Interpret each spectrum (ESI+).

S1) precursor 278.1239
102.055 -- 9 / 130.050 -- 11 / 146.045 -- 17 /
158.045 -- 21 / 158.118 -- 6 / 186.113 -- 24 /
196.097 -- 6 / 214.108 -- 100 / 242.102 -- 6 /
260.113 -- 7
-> C11H20NO7+; most likely C11H19NO7 as [M+H]+. No structure assigned. Likely class: Carboxylic acids and derivatives. Elutes at 305 s.
Annotated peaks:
260.113: C11H18NO6+ (loss of H2O)
242.102: C11H16NO5+ (loss of 2 H2O)
214.108: C10H16NO4+ (loss of CH2O2 + H2O)
196.097: C10H14NO3+ (loss of CH6O4)
186.113: C9H16NO3+ (loss of C2H4O4)
158.118: C8H16NO2+
158.045: C6H8NO4+
146.045: C5H8NO4+
130.050: C5H8NO3+
102.055: C4H8NO2+
Ranked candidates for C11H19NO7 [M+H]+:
CC(C)CC(NC(C(=O)O)C(O)CC(=O)O)C(=O)O (in silico) 0.13
CC(C)CC(NC(CC(O)C(=O)O)C(=O)O)C(=O)O (in silico) 0.06
something else 0.81

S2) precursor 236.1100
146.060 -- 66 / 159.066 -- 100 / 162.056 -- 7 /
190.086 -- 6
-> No annotation. Elutes at 305 s.

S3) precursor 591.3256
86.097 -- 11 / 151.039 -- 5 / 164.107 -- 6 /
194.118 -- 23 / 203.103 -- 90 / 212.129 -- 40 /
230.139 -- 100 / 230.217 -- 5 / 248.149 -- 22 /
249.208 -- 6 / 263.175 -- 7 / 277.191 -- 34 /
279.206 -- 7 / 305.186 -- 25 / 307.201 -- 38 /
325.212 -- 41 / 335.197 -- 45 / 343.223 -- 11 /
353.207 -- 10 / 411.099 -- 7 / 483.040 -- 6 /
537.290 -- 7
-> Not annotated. Elutes at 305 s.

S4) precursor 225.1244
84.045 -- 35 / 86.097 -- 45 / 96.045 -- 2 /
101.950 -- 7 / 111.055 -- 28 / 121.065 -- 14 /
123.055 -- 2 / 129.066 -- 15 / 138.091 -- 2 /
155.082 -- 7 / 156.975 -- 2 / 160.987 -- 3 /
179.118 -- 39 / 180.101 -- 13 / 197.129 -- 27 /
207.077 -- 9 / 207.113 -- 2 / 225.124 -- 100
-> Composition C11H17N2O3+; not identified further. Elutes at 306 s.
Annotated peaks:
225.124: C11H17N2O3+ precursor
207.113: C11H15N2O2+ (loss of H2O)
197.129: C10H17N2O2+ (loss of CO)
180.101: C10H14NO2+ (loss of CH3NO)
179.118: C10H15N2O+ (loss of CH2O2)
155.082: C7H11N2O2+ (loss of C4H6O)
138.091: C8H12NO+ (loss of C3H5NO2)
129.066: C5H9N2O2+ (loss of C6H8O)
123.055: C6H7N2O+
121.065: C8H9O+
111.055: C5H7N2O+
96.045: C5H6NO+
86.097: C5H12N+
84.045: C4H6NO+

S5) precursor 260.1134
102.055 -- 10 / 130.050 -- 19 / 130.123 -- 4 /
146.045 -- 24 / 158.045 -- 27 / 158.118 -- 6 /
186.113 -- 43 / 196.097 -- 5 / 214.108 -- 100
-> Composition C11H18NO6+; not identified further. Likely class: Carboxylic acids and derivatives. Elutes at 306 s.
Annotated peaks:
214.108: C10H16NO4+ (loss of CH2O2)
196.097: C10H14NO3+ (loss of CH2O2 + H2O)
186.113: C9H16NO3+ (loss of C2H2O3)
158.118: C8H16NO2+
158.045: C6H8NO4+
146.045: C5H8NO4+
130.123: C7H16NO+
130.050: C5H8NO3+
102.055: C4H8NO2+

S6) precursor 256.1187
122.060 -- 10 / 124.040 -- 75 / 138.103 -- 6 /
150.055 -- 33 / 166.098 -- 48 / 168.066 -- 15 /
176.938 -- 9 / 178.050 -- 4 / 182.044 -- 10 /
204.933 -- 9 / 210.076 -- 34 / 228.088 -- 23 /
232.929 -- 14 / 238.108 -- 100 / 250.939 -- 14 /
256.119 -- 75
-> Best ion formula, uncertain: C12H18NO5+. Elutes at 307 s.
Annotated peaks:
256.119: C12H18NO5+ precursor
238.108: C12H16NO4+ (loss of H2O)
228.088: C10H14NO5+ (loss of C2H4)
210.076: C10H12NO4+ (loss of C2H6O)
182.044: C8H8NO4+ (loss of C4H10O)
178.050: C9H8NO3+ (loss of C3H10O2)
168.066: C8H10NO3+ (loss of C4H8O2)
166.098: C10H14O2+•
150.055: C8H8NO2+
124.040: C6H6NO2+
122.060: C7H8NO+

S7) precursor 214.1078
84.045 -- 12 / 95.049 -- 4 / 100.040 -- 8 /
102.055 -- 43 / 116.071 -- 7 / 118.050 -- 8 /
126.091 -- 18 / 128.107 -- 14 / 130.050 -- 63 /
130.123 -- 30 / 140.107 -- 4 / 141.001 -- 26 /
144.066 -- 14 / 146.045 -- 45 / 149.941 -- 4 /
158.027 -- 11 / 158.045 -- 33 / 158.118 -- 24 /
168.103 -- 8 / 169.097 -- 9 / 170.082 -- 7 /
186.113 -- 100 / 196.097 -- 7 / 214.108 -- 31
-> Composition C10H16NO4+; not identified further. Elutes at 307 s.
Annotated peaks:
214.108: C10H16NO4+ precursor
196.097: C10H14NO3+ (loss of H2O)
186.113: C9H16NO3+ (loss of CO)
170.082: C8H12NO3+ (loss of C2H4O)
168.103: C9H14NO2+ (loss of CH2O2)
158.118: C8H16NO2+ (loss of C2O2)
158.045: C6H8NO4+ (loss of C4H8)
146.045: C5H8NO4+ (loss of C5H8)
144.066: C6H10NO3+ (loss of C4H6O)
140.107: C8H14NO+ (loss of C2H2O3)
130.123: C7H16NO+ (loss of C3O3)
130.050: C5H8NO3+ (loss of C5H8O)
128.107: C7H14NO+ (loss of C3H2O3)
126.091: C7H12NO+ (loss of C3H4O3)
118.050: C4H8NO3+ (loss of C6H8O)
116.071: C5H10NO2+ (loss of C5H6O2)
102.055: C4H8NO2+
100.040: C4H6NO2+
95.049: C6H7O+
84.045: C4H6NO+

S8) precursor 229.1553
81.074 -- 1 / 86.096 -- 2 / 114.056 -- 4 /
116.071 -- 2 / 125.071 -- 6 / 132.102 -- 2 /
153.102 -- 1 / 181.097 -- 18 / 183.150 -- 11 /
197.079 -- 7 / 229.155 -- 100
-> C11H21N2O3+; most likely C11H20N2O3 as [M+H]+. No structure assigned. Elutes at 307 s.
Annotated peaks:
229.155: C11H21N2O3+ precursor
183.150: C10H19N2O+ (loss of CH2O2)
181.097: C9H13N2O2+ (loss of C2H8O)
153.102: C8H13N2O+ (loss of C3H8O2)
132.102: C6H14NO2+ (loss of C5H7NO)
125.071: C6H9N2O+
116.071: C5H10NO2+
114.056: C5H8NO2+
86.096: C5H12N+

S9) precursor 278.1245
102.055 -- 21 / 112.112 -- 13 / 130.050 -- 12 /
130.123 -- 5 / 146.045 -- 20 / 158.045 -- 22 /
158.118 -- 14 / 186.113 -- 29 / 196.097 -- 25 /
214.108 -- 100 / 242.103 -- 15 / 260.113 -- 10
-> C11H20NO7+; most likely C11H19NO7 as [M+H]+. No structure assigned. Elutes at 310 s.
Annotated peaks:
260.113: C11H18NO6+ (loss of H2O)
242.103: C11H16NO5+ (loss of 2 H2O)
214.108: C10H16NO4+ (loss of CH2O2 + H2O)
196.097: C10H14NO3+ (loss of CH6O4)
186.113: C9H16NO3+ (loss of C2H4O4)
158.118: C8H16NO2+
158.045: C6H8NO4+
146.045: C5H8NO4+
130.123: C7H16NO+
130.050: C5H8NO3+
112.112: C7H14N+
102.055: C4H8NO2+
Ranked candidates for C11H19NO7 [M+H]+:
CC(C)CC(NC(C(=O)O)C(O)CC(=O)O)C(=O)O (in silico) 0.13
CC(C)CC(NC(CC(O)C(=O)O)C(=O)O)C(=O)O (in silico) 0.06
something else 0.81

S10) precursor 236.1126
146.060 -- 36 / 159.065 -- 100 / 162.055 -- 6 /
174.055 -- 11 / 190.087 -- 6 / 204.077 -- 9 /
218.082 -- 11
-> Composition C9H18NO6+; not identified further. Elutes at 310 s.
Annotated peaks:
159.065: C7H11O4+ (loss of C2H7NO2)

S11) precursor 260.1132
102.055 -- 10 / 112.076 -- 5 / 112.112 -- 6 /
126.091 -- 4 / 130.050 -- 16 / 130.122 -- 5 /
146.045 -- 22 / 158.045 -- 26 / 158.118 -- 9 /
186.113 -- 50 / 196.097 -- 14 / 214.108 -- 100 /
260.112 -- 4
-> Composition C11H18NO6+; not identified further. Elutes at 311 s.
Annotated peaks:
260.112: C11H18NO6+ precursor
214.108: C10H16NO4+ (loss of CH2O2)
196.097: C10H14NO3+ (loss of CH2O2 + H2O)
186.113: C9H16NO3+ (loss of C2H2O3)
158.118: C8H16NO2+
158.045: C6H8NO4+
146.045: C5H8NO4+
130.122: C7H16NO+
130.050: C5H8NO3+
126.091: C7H12NO+
112.112: C7H14N+
112.076: C6H10NO+
102.055: C4H8NO2+

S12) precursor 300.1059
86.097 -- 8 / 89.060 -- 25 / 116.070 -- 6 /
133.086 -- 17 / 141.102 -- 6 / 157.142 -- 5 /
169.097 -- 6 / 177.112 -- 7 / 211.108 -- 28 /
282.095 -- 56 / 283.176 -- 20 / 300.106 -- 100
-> C11H19NNaO7+; most likely C11H19NO7 as [M+Na]+. No structure assigned. Another ion of the same compound would help confirm this. Elutes at 313 s.
Annotated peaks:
300.106: C11H19NNaO7+ precursor
282.095: C11H17NNaO6+ (loss of H2O)
177.112: C8H17O4+
133.086: C6H13O3+
116.070: C5H10NO2+
89.060: C4H9O2+
86.097: C5H12N+

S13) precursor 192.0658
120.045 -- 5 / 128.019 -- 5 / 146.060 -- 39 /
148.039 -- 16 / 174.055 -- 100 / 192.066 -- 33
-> Composition C10H10NO3+; not identified further. Elutes at 314 s.
Annotated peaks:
192.066: C10H10NO3+ precursor
174.055: C10H8NO2+ (loss of H2O)
148.039: C8H6NO2+ (loss of C2H4O)
146.060: C9H8NO+ (loss of CH2O2)
120.045: C7H6NO+ (loss of C3H4O2)

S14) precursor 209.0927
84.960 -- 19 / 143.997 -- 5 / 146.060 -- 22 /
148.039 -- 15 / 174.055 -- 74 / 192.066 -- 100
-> Composition C10H13N2O3+; not identified further. Elutes at 315 s.
Annotated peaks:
192.066: C10H10NO3+ (loss of NH3)
174.055: C10H8NO2+ (loss of H2O + NH3)
148.039: C8H6NO2+ (loss of C2H7NO)
146.060: C9H8NO+ (loss of CH5NO2)

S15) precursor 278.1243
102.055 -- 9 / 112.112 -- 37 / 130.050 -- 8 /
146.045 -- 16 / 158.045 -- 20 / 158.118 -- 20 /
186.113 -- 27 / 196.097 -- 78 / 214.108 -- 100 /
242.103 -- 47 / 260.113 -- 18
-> C11H20NO7+; most likely C11H19NO7 as [M+H]+. No structure assigned. Elutes at 315 s.
Annotated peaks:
260.113: C11H18NO6+ (loss of H2O)
242.103: C11H16NO5+ (loss of 2 H2O)
214.108: C10H16NO4+ (loss of CH2O2 + H2O)
196.097: C10H14NO3+ (loss of CH6O4)
186.113: C9H16NO3+ (loss of C2H4O4)
158.118: C8H16NO2+
158.045: C6H8NO4+
146.045: C5H8NO4+
130.050: C5H8NO3+
112.112: C7H14N+
102.055: C4H8NO2+

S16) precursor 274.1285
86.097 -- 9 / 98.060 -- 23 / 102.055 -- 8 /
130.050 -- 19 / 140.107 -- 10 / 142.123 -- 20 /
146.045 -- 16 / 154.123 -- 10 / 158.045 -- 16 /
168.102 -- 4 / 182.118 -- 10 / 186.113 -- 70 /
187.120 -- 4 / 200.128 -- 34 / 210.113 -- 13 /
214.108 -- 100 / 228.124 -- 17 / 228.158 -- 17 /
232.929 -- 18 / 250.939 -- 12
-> C12H20NO6+; most likely C12H19NO6 as [M+H]+. No structure assigned. Elutes at 316 s.
Annotated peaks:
228.124: C11H18NO4+ (loss of CH2O2)
214.108: C10H16NO4+ (loss of C2H4O2)
210.113: C11H16NO3+ (loss of CH2O2 + H2O)
200.128: C10H18NO3+ (loss of C2H2O3)
186.113: C9H16NO3+ (loss of C3H4O3)
182.118: C10H16NO2+ (loss of C2H4O4)
168.102: C9H14NO2+
158.045: C6H8NO4+
154.123: C9H16NO+
146.045: C5H8NO4+
142.123: C8H16NO+
140.107: C8H14NO+
130.050: C5H8NO3+
102.055: C4H8NO2+
98.060: C5H8NO+
86.097: C5H12N+

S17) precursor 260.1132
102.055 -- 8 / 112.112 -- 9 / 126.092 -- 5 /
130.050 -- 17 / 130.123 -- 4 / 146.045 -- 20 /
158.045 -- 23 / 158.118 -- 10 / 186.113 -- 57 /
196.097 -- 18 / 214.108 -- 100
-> Composition C11H18NO6+; not identified further. Possibly an in-source product of S15. Elutes at 316 s.
Annotated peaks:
214.108: C10H16NO4+ (loss of CH2O2)
196.097: C10H14NO3+ (loss of CH2O2 + H2O)
186.113: C9H16NO3+ (loss of C2H2O3)
158.118: C8H16NO2+
158.045: C6H8NO4+
146.045: C5H8NO4+
130.123: C7H16NO+
130.050: C5H8NO3+
126.092: C7H12NO+
112.112: C7H14N+
102.055: C4H8NO2+

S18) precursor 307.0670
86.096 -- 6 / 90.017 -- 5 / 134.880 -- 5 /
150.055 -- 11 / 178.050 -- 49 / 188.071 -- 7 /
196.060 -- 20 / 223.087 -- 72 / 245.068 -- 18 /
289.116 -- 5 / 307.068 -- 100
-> Not annotated. Elutes at 317 s.

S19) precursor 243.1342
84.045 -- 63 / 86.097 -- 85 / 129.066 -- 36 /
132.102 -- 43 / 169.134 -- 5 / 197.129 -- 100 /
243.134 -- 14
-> Composition C11H19N2O4+; not identified further. Elutes at 317 s.
Annotated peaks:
243.134: C11H19N2O4+ precursor
197.129: C10H17N2O2+ (loss of CH2O2)
169.134: C9H17N2O+ (loss of C2H2O3)
132.102: C6H14NO2+
129.066: C5H9N2O2+
86.097: C5H12N+
84.045: C4H6NO+

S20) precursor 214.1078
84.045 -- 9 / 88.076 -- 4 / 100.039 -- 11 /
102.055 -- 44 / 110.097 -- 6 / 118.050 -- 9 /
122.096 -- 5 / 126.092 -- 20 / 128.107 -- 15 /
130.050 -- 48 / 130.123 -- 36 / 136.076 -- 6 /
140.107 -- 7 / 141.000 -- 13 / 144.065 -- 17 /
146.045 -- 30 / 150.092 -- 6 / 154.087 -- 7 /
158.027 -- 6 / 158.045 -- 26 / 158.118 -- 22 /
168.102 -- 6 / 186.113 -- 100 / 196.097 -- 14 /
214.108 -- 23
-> Composition C10H16NO4+; not identified further. Elutes at 318 s.
Annotated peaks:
214.108: C10H16NO4+ precursor
196.097: C10H14NO3+ (loss of H2O)
186.113: C9H16NO3+ (loss of CO)
168.102: C9H14NO2+ (loss of CH2O2)
158.118: C8H16NO2+ (loss of C2O2)
158.045: C6H8NO4+ (loss of C4H8)
154.087: C8H12NO2+ (loss of C2H4O2)
150.092: C9H12NO+ (loss of CH2O2 + H2O)
146.045: C5H8NO4+ (loss of C5H8)
144.065: C6H10NO3+ (loss of C4H6O)
140.107: C8H14NO+ (loss of C2H2O3)
136.076: C8H10NO+ (loss of C2H6O3)
130.123: C7H16NO+ (loss of C3O3)
130.050: C5H8NO3+ (loss of C5H8O)
128.107: C7H14NO+ (loss of C3H2O3)
126.092: C7H12NO+ (loss of C3H4O3)
122.096: C8H12N+ (loss of C2H4O4)
118.050: C4H8NO3+ (loss of C6H8O)
110.097: C7H12N+
102.055: C4H8NO2+
100.039: C4H6NO2+
88.076: C4H10NO+
84.045: C4H6NO+

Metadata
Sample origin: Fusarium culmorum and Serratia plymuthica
MS platform: Q-Exactive
Preparation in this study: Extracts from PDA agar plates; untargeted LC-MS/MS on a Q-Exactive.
Treatment: co-culture interaction zone
Medium: PDA agar
Title: Fusarium - Serratia Interaction
